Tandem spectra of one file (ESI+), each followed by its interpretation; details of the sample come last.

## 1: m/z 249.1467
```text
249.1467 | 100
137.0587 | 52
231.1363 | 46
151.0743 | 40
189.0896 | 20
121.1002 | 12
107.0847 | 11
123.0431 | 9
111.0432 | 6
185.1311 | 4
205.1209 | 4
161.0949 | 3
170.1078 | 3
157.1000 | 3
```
C15H21O3+; most likely C15H20O3 as [M+H]+. No structure assigned. (p = 0.97). RT 7.5 min.
Fragment ions: 249.1467 precursor; 231.1363 C15H19O2+ (loss of H2O); 205.1209 C13H17O2+ (loss of C2H4O); 189.0896 C12H13O2+ (loss of C3H8O); 185.1311 C14H17+ (loss of CH2O2 + H2O); 161.0949 C11H13O+ (loss of C4H8O2); 157.1000 C12H13+ (loss of C3H8O3); 151.0743 C9H11O2+ (loss of C6H10O); 137.0587 C8H9O2+; 123.0431 C7H7O2+; 121.1002 C9H13+; 111.0432 C6H7O2+; 107.0847 C8H11+

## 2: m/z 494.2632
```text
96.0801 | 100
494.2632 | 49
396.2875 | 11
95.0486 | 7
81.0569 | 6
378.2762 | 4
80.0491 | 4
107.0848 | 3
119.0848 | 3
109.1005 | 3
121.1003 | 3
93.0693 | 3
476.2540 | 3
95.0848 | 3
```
Formula only (level 4): C26H40NO6P, [M+H]+. RT 7.5 min.
Fragment ions: 494.2632 precursor; 396.2875 C26H38NO2+ (loss of H3PO4); 96.0801 C6H10N+; 95.0486 C6H7O+

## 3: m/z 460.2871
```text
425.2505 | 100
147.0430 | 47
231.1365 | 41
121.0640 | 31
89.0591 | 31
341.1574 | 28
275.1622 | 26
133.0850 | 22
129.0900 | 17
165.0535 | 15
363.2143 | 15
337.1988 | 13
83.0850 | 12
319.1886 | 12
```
C23H42NO8+; most likely C23H38O8 as [M+NH4]+. No structure assigned. Likely class: Organooxygen compounds. (p = 0.97). RT 7.5 min.
Fragment ions: 425.2505 C23H37O7+ (loss of H2O + NH3); 363.2143 C21H31O5+ (loss of C2H11NO3); 231.1365 C15H19O2+; 165.0535 C9H9O3+; 147.0430 C9H7O2+; 133.0850 C6H13O3+; 129.0900 C7H13O2+; 121.0640 C8H9O+; 89.0591 C4H9O2+; 83.0850 C6H11+

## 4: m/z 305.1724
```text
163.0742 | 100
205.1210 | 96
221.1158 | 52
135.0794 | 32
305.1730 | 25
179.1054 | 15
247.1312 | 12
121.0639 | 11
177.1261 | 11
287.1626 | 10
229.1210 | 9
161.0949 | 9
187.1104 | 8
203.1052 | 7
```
Ion formula C18H25O4+; adduct and structure open. (p = 1.00). RT 7.5 min.
Fragment ions: 305.1730 precursor; 287.1626 C18H23O3+ (loss of H2O); 247.1312 C15H19O3+ (loss of C3H6O); 229.1210 C15H17O2+ (loss of C3H8O2); 221.1158 C13H17O3+ (loss of C5H8O); 205.1210 C13H17O2+; 203.1052 C13H15O2+; 187.1104 C13H15O+; 179.1054 C11H15O2+; 177.1261 C12H17O+; 163.0742 C10H11O2+; 161.0949 C11H13O+; 135.0794 C9H11O+; 121.0639 C8H9O+

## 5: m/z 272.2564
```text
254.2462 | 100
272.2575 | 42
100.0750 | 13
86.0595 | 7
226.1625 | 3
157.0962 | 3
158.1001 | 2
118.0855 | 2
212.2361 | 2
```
C16H34NO2+; most likely C16H33NO2 as [M+H]+. No structure assigned. (p = 0.80). RT 7.5 min.
Chance of each structure for C16H33NO2 [M+H]+: CCCCCCCCCCCCN1CCOC(O)C1 (in silico), p=11%; other, p=89%
Fragment ions: 272.2575 precursor; 254.2462 C16H32NO+ (loss of H2O); 100.0750 C5H10NO+; 86.0595 C4H8NO+

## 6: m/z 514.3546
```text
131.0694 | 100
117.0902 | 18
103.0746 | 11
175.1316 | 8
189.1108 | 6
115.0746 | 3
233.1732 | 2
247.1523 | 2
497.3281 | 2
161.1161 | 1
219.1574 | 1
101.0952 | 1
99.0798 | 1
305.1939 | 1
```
C24H52NO10+; most likely C24H48O10 as [M+NH4]+. No structure assigned. Likely class: Organooxygen compounds. (p = 0.98). RT 7.5 min.
Chance of each structure for C24H48O10 [M+NH4]+: CC(O)COC(C)COC(C)COC(C)COC(C)COC(C)COC(C)COC(C)C(=O)O (in silico), p=13%; CC(O)COC(C)COC(C)COC(C)COC(C)COC(C)COC(C)COCCC(=O)O, p=10%; CC(O)COC(C)COC(C)COC(C)C(=O)OC(C)COC(C)COC(C)COC(C)CO, p=4%; other, p=73%
Fragment ions: 189.1108 C9H17O4+; 175.1316 C9H19O3+; 131.0694 C6H11O3+; 117.0902 C6H13O2+; 103.0746 C5H11O2+

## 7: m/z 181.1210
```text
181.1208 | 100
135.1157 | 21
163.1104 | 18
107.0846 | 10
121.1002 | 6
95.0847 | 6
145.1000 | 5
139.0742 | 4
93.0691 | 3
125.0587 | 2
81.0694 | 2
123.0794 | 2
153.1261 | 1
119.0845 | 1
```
[M+H]+ of Dihydroactinidiolide (C11H16O2); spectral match. CC1(C)CCCC2(C)OC(=O)C=C12. RT 7.5 min.
Fragment ions: 181.1208 precursor; 163.1104 C11H15O+ (loss of H2O); 153.1261 C10H17O+ (loss of CO); 145.1000 C11H13+ (loss of 2 H2O); 139.0742 C8H11O2+ (loss of C3H6); 135.1157 C10H15+ (loss of CH2O2); 125.0587 C7H9O2+ (loss of C4H8); 123.0794 C8H11O+ (loss of C3H6O); 121.1002 C9H13+ (loss of C2H4O2); 119.0845 C9H11+ (loss of C2H6O2); 107.0846 C8H11+ (loss of C3H6O2); 95.0847 C7H11+ (loss of C4H6O2); 93.0691 C7H9+ (loss of C4H8O2); 81.0694 C6H9+

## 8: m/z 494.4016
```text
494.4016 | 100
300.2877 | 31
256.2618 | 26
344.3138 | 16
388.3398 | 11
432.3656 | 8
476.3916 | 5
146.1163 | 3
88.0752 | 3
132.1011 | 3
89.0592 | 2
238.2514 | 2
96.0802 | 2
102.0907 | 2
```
Best ion formula, uncertain: C26H56NO7+. (p = 0.85). RT 7.6 min.
Fragment ions: 494.4016 precursor; 476.3916 C26H54NO6+ (loss of H2O); 432.3656 C24H50NO5+ (loss of C2H6O2); 388.3398 C22H46NO4+; 344.3138 C20H42NO3+; 300.2877 C18H38NO2+; 256.2618 C16H34NO+; 238.2514 C16H32N+; 146.1163 C7H16NO2+; 132.1011 C6H14NO2+; 102.0907 C5H12NO+; 96.0802 C6H10N+; 88.0752 C4H10NO+

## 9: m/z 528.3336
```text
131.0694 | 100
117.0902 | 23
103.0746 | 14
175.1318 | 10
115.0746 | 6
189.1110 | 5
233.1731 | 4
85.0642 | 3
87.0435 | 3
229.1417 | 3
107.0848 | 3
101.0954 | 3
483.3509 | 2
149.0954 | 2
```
C24H50NO11+; most likely C24H46O11 as [M+NH4]+. No structure assigned. (p = 0.96). RT 7.6 min.
Fragment ions: 233.1731 C12H25O4+; 189.1110 C9H17O4+; 175.1318 C9H19O3+; 131.0694 C6H11O3+; 117.0902 C6H13O2+; 115.0746 C6H11O2+; 103.0746 C5H11O2+

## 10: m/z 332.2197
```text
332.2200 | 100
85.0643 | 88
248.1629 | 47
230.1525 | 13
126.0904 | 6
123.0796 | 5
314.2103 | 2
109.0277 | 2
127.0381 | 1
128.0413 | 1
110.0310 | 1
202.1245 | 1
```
Ion formula C20H30NO3+; adduct and structure open. (p = 1.00). RT 7.6 min.
Fragment ions: 332.2200 precursor; 248.1629 C15H22NO2+ (loss of C5H8O); 230.1525 C15H20NO+; 126.0904 C7H12NO+; 123.0796 C8H11O+; 85.0643 C5H9O+

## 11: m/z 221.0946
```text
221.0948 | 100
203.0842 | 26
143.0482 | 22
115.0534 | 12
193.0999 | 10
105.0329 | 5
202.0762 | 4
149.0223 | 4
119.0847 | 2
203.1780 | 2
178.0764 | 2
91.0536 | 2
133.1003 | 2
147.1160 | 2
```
Ion formula C16H13O+; adduct and structure open. (p = 1.00). RT 7.7 min.
Fragment ions: 221.0948 precursor; 203.0842 C16H11+ (loss of H2O); 202.0762 C16H10+•; 193.0999 C15H13+ (loss of CO); 143.0482 C10H7O+ (loss of C6H6); 115.0534 C9H7+; 105.0329 C7H5O+; 91.0536 C7H7+

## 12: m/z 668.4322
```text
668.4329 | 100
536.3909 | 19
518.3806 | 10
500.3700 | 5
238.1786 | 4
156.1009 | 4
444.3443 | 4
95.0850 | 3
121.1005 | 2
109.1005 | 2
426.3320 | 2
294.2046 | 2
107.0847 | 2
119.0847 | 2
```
Best ion formula, uncertain: C36H62NO10+. (p = 0.75). RT 7.7 min.
Fragment ions: 668.4329 precursor; 536.3909 C31H54NO6+; 518.3806 C31H52NO5+; 500.3700 C31H50NO4+; 444.3443 C28H46NO3+; 294.2046 C17H28NO3+; 238.1786 C14H24NO2+; 156.1009 C8H14NO2+; 121.1005 C9H13+; 119.0847 C9H11+; 109.1005 C8H13+; 107.0847 C8H11+; 95.0850 C7H11+

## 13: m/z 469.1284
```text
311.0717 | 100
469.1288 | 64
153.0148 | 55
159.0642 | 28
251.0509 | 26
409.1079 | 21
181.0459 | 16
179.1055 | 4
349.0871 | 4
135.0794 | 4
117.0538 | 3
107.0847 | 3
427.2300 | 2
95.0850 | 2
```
C19H26NaO12+; most likely C19H26O12 as [M+Na]+. No structure assigned. Likely class: Carboxylic acids and derivatives. (p = 0.99). RT 7.7 min.
Fragment ions: 469.1288 precursor; 409.1079 C17H22NaO10+ (loss of C2H4O2); 311.0717 C12H16NaO8+; 251.0509 C10H12NaO6+; 181.0459 C7H10NaO4+; 179.1055 C11H15O2+; 159.0642 C7H11O4+; 153.0148 C5H6NaO4+

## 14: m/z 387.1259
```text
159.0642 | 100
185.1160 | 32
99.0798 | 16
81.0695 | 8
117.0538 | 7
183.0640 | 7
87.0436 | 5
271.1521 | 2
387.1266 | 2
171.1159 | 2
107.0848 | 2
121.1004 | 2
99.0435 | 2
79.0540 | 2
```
Formula C17H22O10 ([M+H]+), rings plus double bonds: 7. No structure assigned. RT 7.7 min.
Fragment ions: 387.1266 precursor; 185.1160 C10H17O3+; 183.0640 C9H11O4+; 159.0642 C7H11O4+; 117.0538 C5H9O3+; 99.0798 C6H11O+; 87.0436 C4H7O2+; 81.0695 C6H9+

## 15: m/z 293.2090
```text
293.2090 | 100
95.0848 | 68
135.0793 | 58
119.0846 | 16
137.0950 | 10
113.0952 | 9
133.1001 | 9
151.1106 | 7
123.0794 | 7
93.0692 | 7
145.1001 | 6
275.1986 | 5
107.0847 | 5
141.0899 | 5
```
Ion formula C18H29O3+; adduct and structure open. (p = 1.00). RT 7.7 min.
Fragment ions: 293.2090 precursor; 275.1986 C18H27O2+ (loss of H2O); 151.1106 C10H15O+; 145.1001 C11H13+; 141.0899 C8H13O2+; 137.0950 C9H13O+; 135.0793 C9H11O+; 133.1001 C10H13+; 123.0794 C8H11O+; 119.0846 C9H11+; 113.0952 C7H13O+; 107.0847 C8H11+; 95.0848 C7H11+; 93.0692 C7H9+

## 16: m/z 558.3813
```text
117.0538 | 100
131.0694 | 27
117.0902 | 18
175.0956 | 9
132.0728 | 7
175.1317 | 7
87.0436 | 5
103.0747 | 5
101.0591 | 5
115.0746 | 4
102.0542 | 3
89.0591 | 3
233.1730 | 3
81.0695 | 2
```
C26H56NO11+; most likely C26H52O11 as [M+NH4]+. No structure assigned. (p = 0.97). RT 7.8 min.
Chance of each structure for C26H52O11 [M+NH4]+: CC(O)COC(C)COC(C)COC(C)COC(C)COC(C)COC(C)COC(C)COCC(=O)O (in silico), p=9%; CC(CO)OCC(C)OCC(C)OCC(C)OCC(C)OCC(C)OCC(C)OCC(C)OCC(=O)O (in silico), p=3%; other, p=88%
Fragment ions: 175.1317 C9H19O3+; 175.0956 C8H15O4+; 131.0694 C6H11O3+; 117.0902 C6H13O2+; 117.0538 C5H9O3+; 103.0747 C5H11O2+; 101.0591 C5H9O2+; 87.0436 C4H7O2+

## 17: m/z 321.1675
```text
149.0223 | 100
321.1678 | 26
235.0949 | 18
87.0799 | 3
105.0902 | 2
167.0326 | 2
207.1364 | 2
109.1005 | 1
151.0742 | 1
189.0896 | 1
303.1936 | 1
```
Best ion formula, uncertain: C18H25O5+. (p = 0.83). RT 7.8 min.
Chance of each structure: bis(3-hydroxy-2,2-dimethylpropyl) benzene-1,2-dicarboxylate, CC(C)(CO)COC(=O)c1ccccc1C(=O)OCC(C)(C)CO as [M+H-H2O]+, p=6%; O=C1OCCCCCOCCCCCOC(=O)c2ccccc21 as [M+H]+ (in silico), p=4%; other, p=90%
Fragment ions: 321.1678 precursor; 235.0949 C13H15O4+ (loss of C5H10O); 149.0223 C8H5O3+

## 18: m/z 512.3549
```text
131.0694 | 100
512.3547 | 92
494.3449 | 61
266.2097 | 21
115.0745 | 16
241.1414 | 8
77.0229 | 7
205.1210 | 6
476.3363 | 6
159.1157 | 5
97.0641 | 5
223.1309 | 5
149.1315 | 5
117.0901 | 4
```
Best ion formula, uncertain: C28H50NO7+. (p = 0.81). RT 7.8 min.
Fragment ions: 512.3547 precursor; 494.3449 C28H48NO6+ (loss of H2O); 266.2097 C16H28NO2+; 241.1414 C13H21O4+; 223.1309 C13H19O3+; 205.1210 C13H17O2+; 159.1157 C12H15+; 149.1315 C11H17+; 131.0694 C6H11O3+; 117.0901 C6H13O2+; 115.0745 C6H11O2+; 97.0641 C6H9O+; 77.0229 C2H5O3+

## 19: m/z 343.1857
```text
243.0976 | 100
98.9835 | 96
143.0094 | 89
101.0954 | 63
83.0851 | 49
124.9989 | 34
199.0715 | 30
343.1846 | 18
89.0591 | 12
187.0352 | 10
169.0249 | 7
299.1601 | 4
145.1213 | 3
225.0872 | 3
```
C14H32O7P+; most likely C14H31O7P as [M+H]+. No structure assigned. Likely class: Organic phosphoric acids and derivatives. (p = 0.99). RT 7.9 min.
Chance of each structure for C14H31O7P [M+H]+: bis(2-butoxyethyl) 2-hydroxyethyl phosphate, CCCCOCCOP(=O)(OCCO)OCCOCCCC, p=51%; CCCCOCCOCCOP(=O)(O)OCCOCCCC (in silico), p=5%; other, p=44%
Fragment ions: 343.1846 precursor; 299.1601 C12H28O6P+ (loss of C2H4O); 243.0976 C8H20O6P+; 199.0715 C6H16O5P+; 187.0352 C4H12O6P+; 169.0249 C4H10O5P+; 143.0094 C2H8O5P+; 124.9989 C2H6O4P+; 101.0954 C6H13O+; 98.9835 H4O4P+; 89.0591 C4H9O2+; 83.0851 C6H11+

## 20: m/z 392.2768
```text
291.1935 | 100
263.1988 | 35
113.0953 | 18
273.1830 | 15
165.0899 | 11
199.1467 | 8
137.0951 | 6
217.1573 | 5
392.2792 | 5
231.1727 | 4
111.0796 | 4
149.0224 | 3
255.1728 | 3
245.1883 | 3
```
Best ion formula, uncertain: C23H38NO4+. (p = 0.65). RT 7.9 min.
Fragment ions: 392.2792 precursor; 291.1935 C18H27O3+; 273.1830 C18H25O2+; 263.1988 C17H27O2+; 217.1573 C15H21O+; 199.1467 C15H19+; 165.0899 C10H13O2+; 137.0951 C9H13O+; 113.0953 C7H13O+

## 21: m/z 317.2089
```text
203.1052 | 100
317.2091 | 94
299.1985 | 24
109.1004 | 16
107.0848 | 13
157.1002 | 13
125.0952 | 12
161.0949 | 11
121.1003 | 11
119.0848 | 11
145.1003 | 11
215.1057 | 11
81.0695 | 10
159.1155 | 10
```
Ion formula C20H29O3+; adduct and structure open. (p = 1.00). RT 7.9 min.
Fragment ions: 317.2091 precursor; 299.1985 C20H27O2+ (loss of H2O); 215.1057 C14H15O2+; 203.1052 C13H15O2+; 161.0949 C11H13O+; 159.1155 C12H15+; 157.1002 C12H13+; 145.1003 C11H13+; 125.0952 C8H13O+; 121.1003 C9H13+; 119.0848 C9H11+; 109.1004 C8H13+; 107.0848 C8H11+; 81.0695 C6H9+

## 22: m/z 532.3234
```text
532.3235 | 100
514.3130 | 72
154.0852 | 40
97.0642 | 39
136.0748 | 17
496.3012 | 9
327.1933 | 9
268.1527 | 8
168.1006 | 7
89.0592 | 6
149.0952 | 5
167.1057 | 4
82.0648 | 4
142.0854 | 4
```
C30H46NO7+; most likely C30H45NO7 as [M+H]+. No structure assigned. (p = 0.85). RT 7.9 min.
Fragment ions: 532.3235 precursor; 514.3130 C30H44NO6+ (loss of H2O); 496.3012 C30H42NO5+ (loss of 2 H2O); 327.1933 C21H27O3+; 268.1527 C14H22NO4+; 168.1006 C9H14NO2+; 167.1057 C10H15O2+; 154.0852 C8H12NO2+; 149.0952 C10H13O+; 142.0854 C7H12NO2+; 136.0748 C8H10NO+; 97.0642 C6H9O+; 82.0648 C5H8N+

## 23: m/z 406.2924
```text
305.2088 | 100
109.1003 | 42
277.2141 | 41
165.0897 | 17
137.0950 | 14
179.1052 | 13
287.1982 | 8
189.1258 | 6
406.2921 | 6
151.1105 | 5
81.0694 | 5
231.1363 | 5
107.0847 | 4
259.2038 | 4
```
Ion formula C24H40NO4+; adduct and structure open. (p = 0.94). RT 7.9 min.
Fragment ions: 406.2921 precursor; 305.2088 C19H29O3+; 287.1982 C19H27O2+; 277.2141 C18H29O2+; 259.2038 C18H27O+; 231.1363 C15H19O2+; 189.1258 C13H17O+; 179.1052 C11H15O2+; 165.0897 C10H13O2+; 151.1105 C10H15O+; 137.0950 C9H13O+; 109.1003 C8H13+; 107.0847 C8H11+; 81.0694 C6H9+

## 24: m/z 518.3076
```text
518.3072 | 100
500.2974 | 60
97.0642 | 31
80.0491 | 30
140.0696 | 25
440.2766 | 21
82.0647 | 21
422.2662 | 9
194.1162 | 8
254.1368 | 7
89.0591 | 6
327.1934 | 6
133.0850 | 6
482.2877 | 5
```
Ion formula C29H44NO7+; adduct and structure open. (p = 0.98). RT 7.9 min.
Fragment ions: 518.3072 precursor; 500.2974 C29H42NO6+ (loss of H2O); 482.2877 C29H40NO5+ (loss of 2 H2O); 440.2766 C27H38NO4+ (loss of C2H6O3); 422.2662 C27H36NO3+ (loss of C2H8O4); 327.1934 C21H27O3+; 254.1368 C13H20NO4+; 194.1162 C11H16NO2+; 140.0696 C7H10NO2+; 97.0642 C6H9O+; 82.0647 C5H8N+; 80.0491 C5H6N+

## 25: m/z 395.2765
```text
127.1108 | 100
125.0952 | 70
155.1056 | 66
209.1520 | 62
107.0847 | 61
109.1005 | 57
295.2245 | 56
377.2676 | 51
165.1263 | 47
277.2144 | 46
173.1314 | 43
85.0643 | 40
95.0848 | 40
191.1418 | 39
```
Ion formula C23H39O5+; adduct and structure open. (p = 0.98). RT 7.9 min.
Fragment ions: 295.2245 C18H31O3+; 277.2144 C18H29O2+; 209.1520 C13H21O2+; 191.1418 C13H19O+; 173.1314 C13H17+; 165.1263 C11H17O+; 155.1056 C9H15O2+; 127.1108 C8H15O+; 125.0952 C8H13O+; 109.1005 C8H13+; 107.0847 C8H11+; 95.0848 C7H11+; 85.0643 C5H9O+

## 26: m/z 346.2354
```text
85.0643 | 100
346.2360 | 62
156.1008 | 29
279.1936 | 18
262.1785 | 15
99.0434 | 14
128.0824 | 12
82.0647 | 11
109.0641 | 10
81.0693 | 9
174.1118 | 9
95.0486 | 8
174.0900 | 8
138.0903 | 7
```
C21H32NO3+; most likely C21H31NO3 as [M+H]+. No structure assigned. (p = 0.72). RT 8.0 min.
Fragment ions: 346.2360 precursor; 279.1936 C17H27O3+ (loss of C4H5N); 262.1785 C16H24NO2+ (loss of C5H8O); 174.1118 C8H16NO3+; 174.0900 C11H12NO+; 156.1008 C8H14NO2+; 138.0903 C8H12NO+; 109.0641 C7H9O+; 99.0434 C5H7O2+; 95.0486 C6H7O+; 85.0643 C5H9O+; 82.0647 C5H8N+; 81.0693 C6H9+

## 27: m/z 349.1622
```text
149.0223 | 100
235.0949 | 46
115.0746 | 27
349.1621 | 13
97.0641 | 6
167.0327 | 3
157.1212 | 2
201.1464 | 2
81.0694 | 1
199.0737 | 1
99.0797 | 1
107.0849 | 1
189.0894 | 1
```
Ion formula C19H25O6+; adduct and structure open. (p = 0.99). RT 8.0 min.
Fragment ions: 349.1621 precursor; 235.0949 C13H15O4+; 149.0223 C8H5O3+; 115.0746 C6H11O2+; 97.0641 C6H9O+

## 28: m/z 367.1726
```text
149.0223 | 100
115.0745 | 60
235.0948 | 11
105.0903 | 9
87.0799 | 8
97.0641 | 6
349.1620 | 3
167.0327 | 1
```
C19H27O7+; most likely C19H26O7 as [M+H]+. No structure assigned. (p = 0.95). RT 8.0 min.
Fragment ions: 235.0948 C13H15O4+; 149.0223 C8H5O3+; 115.0745 C6H11O2+; 105.0903 C5H13O2+; 97.0641 C6H9O+; 87.0799 C5H11O+

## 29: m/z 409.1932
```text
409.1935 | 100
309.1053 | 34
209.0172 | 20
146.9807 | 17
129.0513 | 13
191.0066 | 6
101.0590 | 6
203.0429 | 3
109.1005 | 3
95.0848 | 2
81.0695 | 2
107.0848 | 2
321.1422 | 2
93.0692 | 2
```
C16H35NaO8P+; most likely C16H35O8P as [M+Na]+. No structure assigned. (p = 0.96). RT 8.0 min.
Chance of each structure for C16H35O8P [M+Na]+: CCCCOCCOP(=O)(OCCOCCO)OCCOCCCC (in silico), p=18%; other, p=82%
Fragment ions: 409.1935 precursor; 321.1422 C12H27NaO6P+ (loss of C4H8O2); 309.1053 C10H23NaO7P+; 209.0172 C4H11NaO6P+; 203.0429 C6H13NaO4P+; 191.0066 C4H9NaO5P+; 146.9807 C2H5NaO4P+; 129.0513 C4H10NaO3+; 109.1005 C8H13+; 107.0848 C8H11+; 101.0590 C5H9O2+; 95.0848 C7H11+; 93.0692 C7H9+; 81.0695 C6H9+

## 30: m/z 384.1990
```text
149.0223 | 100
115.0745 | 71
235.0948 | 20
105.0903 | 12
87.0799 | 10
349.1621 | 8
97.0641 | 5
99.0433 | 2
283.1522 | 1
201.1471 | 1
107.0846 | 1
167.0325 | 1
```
C19H30NO7+; most likely C19H26O7 as [M+NH4]+. No structure assigned. (p = 0.99). RT 8.0 min.
Fragment ions: 349.1621 C19H25O6+ (loss of H2O + NH3); 235.0948 C13H15O4+; 149.0223 C8H5O3+; 115.0745 C6H11O2+; 105.0903 C5H13O2+; 97.0641 C6H9O+; 87.0799 C5H11O+

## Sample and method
Source given for the study: environmental samples
MS platform: Q Exactive
Preparation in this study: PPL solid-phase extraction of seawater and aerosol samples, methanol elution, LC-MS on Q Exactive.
Run details: time: bloom 2B; extract: PPL solid-phase extraction, methanol elution
Study: IIN - MART2018 Sea Spray Aerosol
Tags: Aerosol, DOM, Sea Spray Aerosol, Non-targted metabolomics
